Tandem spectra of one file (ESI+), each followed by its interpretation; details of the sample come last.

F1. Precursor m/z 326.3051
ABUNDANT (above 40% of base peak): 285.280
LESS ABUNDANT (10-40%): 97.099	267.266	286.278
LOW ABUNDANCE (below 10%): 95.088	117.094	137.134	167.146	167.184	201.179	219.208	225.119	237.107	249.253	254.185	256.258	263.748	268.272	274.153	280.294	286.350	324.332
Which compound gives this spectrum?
The ion is C20H40NO2+. Confidence 1.00. Retention 492 s.
Annotated peaks: 267.266 C18H35O+ loss of C2H5NO | 285.280 C18H37O2+ loss of C2H3N

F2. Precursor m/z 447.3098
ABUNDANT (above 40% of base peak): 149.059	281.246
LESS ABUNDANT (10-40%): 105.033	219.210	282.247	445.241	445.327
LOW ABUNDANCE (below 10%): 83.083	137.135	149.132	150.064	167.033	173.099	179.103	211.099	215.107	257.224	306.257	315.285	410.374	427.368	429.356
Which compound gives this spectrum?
C27H43O5+; most likely C27H42O5 as [M+H]+. No structure assigned. Class: Benzene and substituted derivatives. Confidence 0.92. Retention 504 s.
Annotated peaks: 105.033 C7H5O+ | 149.059 C9H9O2+ | 219.210 C16H27+ | 281.246 C18H33O2+ loss of C9H10O3
Possible structures for C27H42O5 [M+H]+ (probability): CCCCCCC=CCCCCCCCC(=O)OCCOCCOC(=O)c1ccccc1 (in silico) 0.21 | something else 0.79

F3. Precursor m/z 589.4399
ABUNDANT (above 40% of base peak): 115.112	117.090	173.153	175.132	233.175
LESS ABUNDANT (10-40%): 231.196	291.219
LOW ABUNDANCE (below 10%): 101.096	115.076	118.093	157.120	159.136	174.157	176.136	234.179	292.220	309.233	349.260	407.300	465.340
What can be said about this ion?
No annotation. Retention 529 s.

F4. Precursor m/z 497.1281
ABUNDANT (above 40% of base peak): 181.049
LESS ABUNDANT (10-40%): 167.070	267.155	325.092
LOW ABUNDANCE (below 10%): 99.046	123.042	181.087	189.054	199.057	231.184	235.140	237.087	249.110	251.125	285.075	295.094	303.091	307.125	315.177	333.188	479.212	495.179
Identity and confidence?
The ion is C22H25O13+. Confidence 0.96. Retention 176 s.
Annotated peaks: 167.070 C9H11O3+ | 181.049 C9H9O4+ | 181.087 C10H13O3+ | 249.110 C14H17O4+ | 285.075 C16H13O5+ | 295.094 C18H15O4+ | 325.092 C15H17O8+ loss of C7H8O5

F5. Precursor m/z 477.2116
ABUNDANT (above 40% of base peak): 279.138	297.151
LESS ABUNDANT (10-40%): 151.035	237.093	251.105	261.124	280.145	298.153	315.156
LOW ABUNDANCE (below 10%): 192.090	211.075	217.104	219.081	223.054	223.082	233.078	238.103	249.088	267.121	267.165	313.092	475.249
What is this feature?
C25H33O9+; most likely C25H32O9 as [M+H]+. No structure assigned. Confidence 0.94. Retention 199 s.
Annotated peaks: 211.075 C14H11O2+ | 219.081 C16H11O+ | 223.082 C8H15O7+ | 251.105 C17H15O2+ | 267.121 C14H19O5+ | 279.138 C19H19O2+ loss of C6H14O7 | 297.151 C19H21O3+ loss of C6H12O6 | 313.092 C14H17O8+ loss of C11H16O

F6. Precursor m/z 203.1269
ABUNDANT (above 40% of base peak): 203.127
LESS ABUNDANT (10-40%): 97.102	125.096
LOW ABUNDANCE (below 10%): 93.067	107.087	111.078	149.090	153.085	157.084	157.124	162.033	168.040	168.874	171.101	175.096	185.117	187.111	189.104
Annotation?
C10H19O4+; most likely C10H18O4 as [M+H]+. No structure assigned. Confidence 0.92. Retention 234 s.
Annotated peaks: 97.102 C7H13+ loss of C3H6O4 | 125.096 C8H13O+ loss of C2H6O3 | 171.101 C9H15O3+ loss of CH4O | 175.096 C8H15O4+ loss of C2H4 | 185.117 C10H17O3+ loss of H2O | 203.127 C10H19O4+ precursor
Possible structures for C10H18O4 [M+H]+ (probability): COC(=O)CCCCCCCC(=O)O 0.35 | something else 0.65

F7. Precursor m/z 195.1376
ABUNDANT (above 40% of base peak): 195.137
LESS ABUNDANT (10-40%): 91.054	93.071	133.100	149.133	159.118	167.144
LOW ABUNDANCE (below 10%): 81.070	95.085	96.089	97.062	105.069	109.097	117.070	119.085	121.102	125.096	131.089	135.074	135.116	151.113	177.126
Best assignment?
The ion is C12H19O2+. Confidence 1.00. Retention 250 s.
Annotated peaks: 81.070 C6H9+ loss of C6H10O2 | 91.054 C7H7+ loss of C5H12O2 | 93.071 C7H9+ loss of C5H10O2 | 95.085 C7H11+ loss of C5H8O2 | 105.069 C8H9+ loss of C4H10O2 | 117.070 C9H9+ loss of C3H10O2 | 119.085 C9H11+ loss of C3H8O2 | 125.096 C8H13O+ loss of C4H6O | 133.100 C10H13+ loss of C2H6O2 | 135.116 C10H15+ loss of C2H4O2 | 149.133 C11H17+ loss of CH2O2 | 167.144 C11H19O+ loss of CO | 177.126 C12H17O+ loss of H2O | 195.137 C12H19O2+ precursor

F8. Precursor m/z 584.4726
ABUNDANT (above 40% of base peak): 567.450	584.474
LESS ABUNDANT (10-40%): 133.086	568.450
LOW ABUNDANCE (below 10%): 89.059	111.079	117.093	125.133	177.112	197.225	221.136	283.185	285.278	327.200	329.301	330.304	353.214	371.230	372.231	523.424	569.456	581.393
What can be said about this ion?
C30H66NO9+; most likely C30H62O9 as [M+NH4]+. No structure assigned. Confidence 0.92. Retention 439 s.
Annotated peaks: 89.059 C4H9O2+ | 111.079 C7H11O+ | 125.133 C9H17+ | 133.086 C6H13O3+ | 177.112 C8H17O4+ | 285.278 C18H37O2+ | 327.200 C14H31O8+ | 523.424 C28H59O8+ loss of C2H7NO | 567.450 C30H63O9+ loss of NH3 | 584.474 C30H66NO9+ precursor
Possible structures for C30H62O9 [M+NH4]+ (probability): CCCCCCCCCCCCCCOCCOCCOCCOCCOCCOCCOCCOCCO 0.51 | something else 0.49

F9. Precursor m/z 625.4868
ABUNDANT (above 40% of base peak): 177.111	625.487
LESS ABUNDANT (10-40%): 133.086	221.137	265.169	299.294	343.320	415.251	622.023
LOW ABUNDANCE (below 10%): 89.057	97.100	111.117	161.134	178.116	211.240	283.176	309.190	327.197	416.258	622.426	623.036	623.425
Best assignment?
C33H69O10+; most likely C33H68O10 as [M+H]+. No structure assigned. Class: Organooxygen compounds. Confidence 0.94. Retention 459 s.
Annotated peaks: 97.100 C7H13+ | 111.117 C8H15+ | 133.086 C6H13O3+ | 177.111 C8H17O4+ | 211.240 C15H31+ | 221.137 C10H21O5+ | 283.176 C12H27O7+ | 299.294 C19H39O2+ | 309.190 C14H29O7+ | 343.320 C21H43O3+ | 415.251 C18H39O10+ | 625.487 C33H69O10+ precursor
Possible structures for C33H68O10 [M+H]+ (probability): CCCCCCCCCCCCCCCOCCOCCOCCOCCOCCOCCOCCOCCOCCO 0.34 | something else 0.66

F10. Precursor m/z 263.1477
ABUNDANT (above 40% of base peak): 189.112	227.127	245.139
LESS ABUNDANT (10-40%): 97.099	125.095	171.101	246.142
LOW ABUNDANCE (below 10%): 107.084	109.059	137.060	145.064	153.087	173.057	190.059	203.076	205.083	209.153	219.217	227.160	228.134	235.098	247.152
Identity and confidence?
C12H23O6+; most likely C12H22O6 as [M+H]+. No structure assigned. Confidence 0.97. Retention 180 s.
Annotated peaks: 107.084 C8H11+ loss of C4H12O6 | 125.095 C8H13O+ loss of C4H10O5 | 145.064 C10H9O+ loss of C2H14O5 | 171.101 C9H15O3+ loss of C3H8O3 | 189.112 C9H17O4+ loss of C3H6O2 | 227.127 C12H19O4+ loss of 2 H2O | 245.139 C12H21O5+ loss of H2O

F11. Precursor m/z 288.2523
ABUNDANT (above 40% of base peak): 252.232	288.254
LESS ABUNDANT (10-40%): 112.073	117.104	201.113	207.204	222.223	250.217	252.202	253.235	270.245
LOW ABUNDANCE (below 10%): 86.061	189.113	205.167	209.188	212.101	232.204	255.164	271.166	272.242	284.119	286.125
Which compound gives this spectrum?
The ion is C16H34NO3+. Confidence 0.94. Retention 258 s.
Annotated peaks: 86.061 C4H8NO+ | 222.223 C15H28N+ loss of CH6O3 | 252.232 C16H30NO+ loss of 2 H2O | 270.245 C16H32NO2+ loss of H2O | 288.254 C16H34NO3+ precursor

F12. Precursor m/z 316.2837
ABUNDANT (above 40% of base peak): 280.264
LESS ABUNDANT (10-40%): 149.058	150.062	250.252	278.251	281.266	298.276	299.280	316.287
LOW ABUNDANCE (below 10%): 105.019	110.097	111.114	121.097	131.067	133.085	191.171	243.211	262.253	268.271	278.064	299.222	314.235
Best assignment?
The ion is C18H38NO3+. Confidence 0.98. Retention 289 s.
Annotated peaks: 110.097 C7H12N+ | 250.252 C17H32N+ loss of CH6O3 | 262.253 C18H32N+ loss of 3 H2O | 280.264 C18H34NO+ loss of 2 H2O | 316.287 C18H38NO3+ precursor

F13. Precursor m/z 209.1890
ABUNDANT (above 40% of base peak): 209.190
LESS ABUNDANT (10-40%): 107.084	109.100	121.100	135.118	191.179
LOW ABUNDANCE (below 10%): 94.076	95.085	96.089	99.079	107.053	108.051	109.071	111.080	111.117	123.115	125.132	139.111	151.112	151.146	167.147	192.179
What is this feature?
The ion is C14H25O+. Confidence 0.99. Retention 395 s.
Annotated peaks: 95.085 C7H11+ loss of C7H14O | 99.079 C6H11O+ loss of C8H14 | 107.084 C8H11+ loss of C6H14O | 111.080 C7H11O+ loss of C7H14 | 111.117 C8H15+ loss of C6H10O | 121.100 C9H13+ loss of C5H12O | 125.132 C9H17+ loss of C5H8O | 135.118 C10H15+ loss of C4H10O | 139.111 C9H15O+ loss of C5H10 | 151.112 C10H15O+ loss of C4H10 | 191.179 C14H23+ loss of H2O | 209.190 C14H25O+ precursor

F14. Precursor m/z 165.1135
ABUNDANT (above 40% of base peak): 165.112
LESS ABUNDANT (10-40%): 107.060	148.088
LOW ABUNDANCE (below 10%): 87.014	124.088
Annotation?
The ion is C8H13N4+. Confidence 0.99. Retention 595 s.
Annotated peaks: 107.060 C6H7N2+ loss of C2H6N2 | 124.088 C6H10N3+ loss of C2H3N | 165.112 C8H13N4+ precursor

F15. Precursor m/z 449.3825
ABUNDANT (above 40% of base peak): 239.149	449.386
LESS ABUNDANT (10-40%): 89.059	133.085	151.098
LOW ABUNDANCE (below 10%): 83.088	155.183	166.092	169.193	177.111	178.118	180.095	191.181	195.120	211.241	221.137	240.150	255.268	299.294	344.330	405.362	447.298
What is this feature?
The ion is C25H53O6+. Confidence 0.99. Retention 462 s.
Annotated peaks: 151.098 C6H15O4+ | 169.193 C12H25+ | 191.181 C14H23+ | 211.241 C15H31+ | 239.149 C10H23O6+ | 255.268 C17H35O+ loss of C8H18O5 | 299.294 C19H39O2+ loss of C6H14O4 | 449.386 C25H53O6+ precursor

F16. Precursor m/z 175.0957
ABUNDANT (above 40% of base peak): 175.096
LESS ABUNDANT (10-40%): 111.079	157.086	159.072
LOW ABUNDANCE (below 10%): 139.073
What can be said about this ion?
C8H15O4+; most likely C8H14O4 as [M+H]+. No structure assigned. Confidence 0.99. Retention 159 s.
Annotated peaks: 111.079 C7H11O+ loss of CH2O2 + H2O | 157.086 C8H13O3+ loss of H2O | 175.096 C8H15O4+ precursor
Possible structures for C8H14O4 [M+H]+ (probability): Suberic acid, O=C(O)CCCCCCC(=O)O 0.20 | something else 0.80

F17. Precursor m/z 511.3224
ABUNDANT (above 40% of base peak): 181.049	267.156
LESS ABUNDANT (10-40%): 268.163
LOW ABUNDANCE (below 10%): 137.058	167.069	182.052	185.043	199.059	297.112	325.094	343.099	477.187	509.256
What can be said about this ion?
The ion is C26H48NaO8+. Confidence 0.98. Retention 176 s.
Annotated peaks: 167.069 C9H11O3+ | 181.049 C9H9O4+ | 267.156 C13H24NaO4+

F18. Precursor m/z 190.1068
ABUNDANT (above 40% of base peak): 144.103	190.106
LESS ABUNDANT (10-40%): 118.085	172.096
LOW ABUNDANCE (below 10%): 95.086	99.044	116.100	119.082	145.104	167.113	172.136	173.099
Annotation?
The ion is C8H16NO4+. Confidence 1.00. Retention 123 s.
Annotated peaks: 95.086 C7H11+ loss of CH5NO4 | 99.044 C5H7O2+ loss of C3H9NO2 | 118.085 C5H12NO2+ loss of C3H4O2 | 144.103 C7H14NO2+ loss of CH2O2 | 172.096 C8H14NO3+ loss of H2O | 190.106 C8H16NO4+ precursor

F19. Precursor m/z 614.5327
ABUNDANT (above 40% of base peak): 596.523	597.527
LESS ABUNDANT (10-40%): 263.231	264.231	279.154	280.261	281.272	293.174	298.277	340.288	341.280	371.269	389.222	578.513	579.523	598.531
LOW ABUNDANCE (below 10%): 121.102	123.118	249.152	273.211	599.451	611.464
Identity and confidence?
The ion is C36H72NO6+. Confidence 0.94. Retention 502 s.
Annotated peaks: 121.102 C9H13+ | 264.231 C17H30NO+ | 280.261 C18H34NO+ | 293.174 C17H25O4+ | 578.513 C36H68NO4+ loss of 2 H2O | 596.523 C36H70NO5+ loss of H2O

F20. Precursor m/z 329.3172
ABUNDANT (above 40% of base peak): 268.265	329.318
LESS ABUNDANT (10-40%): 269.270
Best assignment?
The ion is C19H41N2O2+. Confidence 0.98. Retention 321 s.
Annotated peaks: 268.265 C17H34NO+ loss of C2H7NO | 329.318 C19H41N2O2+ precursor
Possible structures for C19H40N2O2 [M+H]+ (probability): N,N-dimethyl-3-(tetradecanoylamino)propan-1-amine oxide, CCCCCCCCCCCCCC(=O)NCCC[N+](C)(C)[O-] 0.31 | something else 0.69

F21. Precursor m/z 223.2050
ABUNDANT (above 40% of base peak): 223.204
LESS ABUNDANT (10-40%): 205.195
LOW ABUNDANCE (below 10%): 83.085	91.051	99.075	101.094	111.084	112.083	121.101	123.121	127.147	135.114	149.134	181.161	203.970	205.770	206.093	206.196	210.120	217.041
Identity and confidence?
C15H27O+; most likely C15H26O as [M+H]+. No structure assigned. Confidence 0.92. Retention 414 s.
Annotated peaks: 83.085 C6H11+ loss of C9H16O | 121.101 C9H13+ loss of C6H14O | 127.147 C9H19+ loss of C6H8O | 205.195 C15H25+ loss of H2O | 223.204 C15H27O+ precursor
Possible structures for C15H26O [M+H]+ (probability): Guaiol(-), CC1CCC(C(C)(C)O)CC2=C1CCC2C 0.43 | Patchoulol, CC1CCC2(O)C(C)(C)C3CCC2(C)C1C3 0.06 | CC1CCC2=C1C(O)C(C)(C)CC2C(C)C 0.03 | something else 0.48

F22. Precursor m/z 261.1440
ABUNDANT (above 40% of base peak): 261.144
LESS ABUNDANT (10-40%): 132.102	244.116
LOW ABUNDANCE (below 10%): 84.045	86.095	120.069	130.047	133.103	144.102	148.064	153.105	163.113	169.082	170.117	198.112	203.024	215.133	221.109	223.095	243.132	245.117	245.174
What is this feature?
C11H20N2O5, [M+H]+: gamma-Glutamylleucine or an isomer (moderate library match). C(=O)(O)C(CC(C)C)N=C(O)CCC(N)C(=O)O. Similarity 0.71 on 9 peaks. Retention 84 s.
Annotated peaks: 84.045 C4H6NO+ loss of C7H15NO4 | 132.102 C6H14NO2+ loss of C5H7NO3 | 169.082 C4H13N2O5+ loss of C7H8 | 170.117 C9H16NO2+ loss of C2H5NO3 | 198.112 C10H16NO3+ loss of CH5NO2 | 243.132 C11H19N2O4+ loss of H2O | 244.116 C11H18NO5+ loss of NH3 | 261.144 C11H21N2O5+ precursor

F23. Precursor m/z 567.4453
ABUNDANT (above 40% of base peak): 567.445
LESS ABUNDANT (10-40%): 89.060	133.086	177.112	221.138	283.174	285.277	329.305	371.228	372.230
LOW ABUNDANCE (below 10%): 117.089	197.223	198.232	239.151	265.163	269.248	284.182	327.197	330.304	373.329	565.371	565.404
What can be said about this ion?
C30H63O9+; most likely C30H62O9 as [M+H]+. No structure assigned. Confidence 0.93. Retention 439 s.
Annotated peaks: 89.060 C4H9O2+ | 133.086 C6H13O3+ | 177.112 C8H17O4+ | 221.138 C10H21O5+ | 265.163 C12H25O6+ | 269.248 C17H33O2+ | 283.174 C12H27O7+ | 285.277 C18H37O2+ | 329.305 C20H41O3+ | 371.228 C16H35O9+ loss of C14H28 | 373.329 C22H45O4+ loss of C8H18O5 | 567.445 C30H63O9+ precursor
Possible structures for C30H62O9 [M+H]+ (probability): CCCCCCCCCCCCCCOCCOCCOCCOCCOCCOCCOCCOCCO 0.49 | something else 0.51

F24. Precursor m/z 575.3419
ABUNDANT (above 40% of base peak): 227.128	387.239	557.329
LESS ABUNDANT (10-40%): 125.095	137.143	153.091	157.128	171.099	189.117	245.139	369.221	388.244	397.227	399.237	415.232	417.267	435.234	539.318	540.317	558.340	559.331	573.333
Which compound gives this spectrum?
C29H51O11+; most likely C29H50O11 as [M+H]+. No structure assigned. Class: Glycerolipids. Confidence 0.90. Retention 310 s.
Annotated peaks: 125.095 C8H13O+ | 153.091 C9H13O2+ | 227.128 C12H19O4+ | 245.139 C12H21O5+ | 387.239 C20H35O7+ loss of C9H16O4 | 399.237 C21H35O7+ loss of C8H16O4 | 415.232 C21H35O8+ loss of C8H16O3 | 539.318 C29H47O9+ loss of 2 H2O | 557.329 C29H49O10+ loss of H2O

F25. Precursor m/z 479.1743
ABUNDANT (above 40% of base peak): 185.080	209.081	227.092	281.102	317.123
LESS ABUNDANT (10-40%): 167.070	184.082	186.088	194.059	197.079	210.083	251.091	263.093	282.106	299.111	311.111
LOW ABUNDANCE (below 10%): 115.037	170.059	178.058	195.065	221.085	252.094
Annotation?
[M+H]+ of C20H30O13. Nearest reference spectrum Kelampayoside A, OC1C(Oc2cc(OC)c(OC)c(OC)c2)OC(COC2OCC(O)(CO)C2O)C(O)C1O; the fit is partial, so an isomer is as likely. Retention 135 s.
Annotated peaks: 167.070 C9H11O3+ | 185.080 C9H13O4+ | 197.079 C10H13O4+ | 209.081 C11H13O4+ | 227.092 C11H15O5+ | 251.091 C13H15O5+ | 263.093 C14H15O5+ | 281.102 C14H17O6+ loss of C6H14O7 | 299.111 C14H19O7+ loss of C6H12O6 | 311.111 C15H19O7+ loss of C5H12O6

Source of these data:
Organism: Homo sapiens
Mass spectrometer: maXis
Preparation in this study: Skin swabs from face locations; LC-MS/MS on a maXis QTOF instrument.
Treatment: Colgate facial cleanser
Time: day 1, 4 hours after first use
Material: facial skin swab
Dataset: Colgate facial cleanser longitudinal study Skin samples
